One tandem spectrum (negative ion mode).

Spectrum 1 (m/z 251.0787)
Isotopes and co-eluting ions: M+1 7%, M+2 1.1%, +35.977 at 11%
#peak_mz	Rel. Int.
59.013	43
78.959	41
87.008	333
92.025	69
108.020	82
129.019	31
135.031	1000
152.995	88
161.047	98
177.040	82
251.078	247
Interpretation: C10H12N4O4, [M-H]-: Deoxyinosine or an isomer (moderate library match). O=c1[nH]cnc2c1ncn2C1CC(O)C(CO)O1. Retention 177 s. Collision energy 35.
Peak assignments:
- 251.078: precursor
- 161.047: C7H5N4O- (C3H6O3 lost)
- 135.031: C5H3N4O-
- 108.020: C4H2N3O-
- 92.025: C4H2N3-

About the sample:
Organism: Vibrio cholerae
MS platform: Thermo Fusion Orbitrap
Material: bacterial cells
Strain: N16961 background
Method: hilic neg
Study: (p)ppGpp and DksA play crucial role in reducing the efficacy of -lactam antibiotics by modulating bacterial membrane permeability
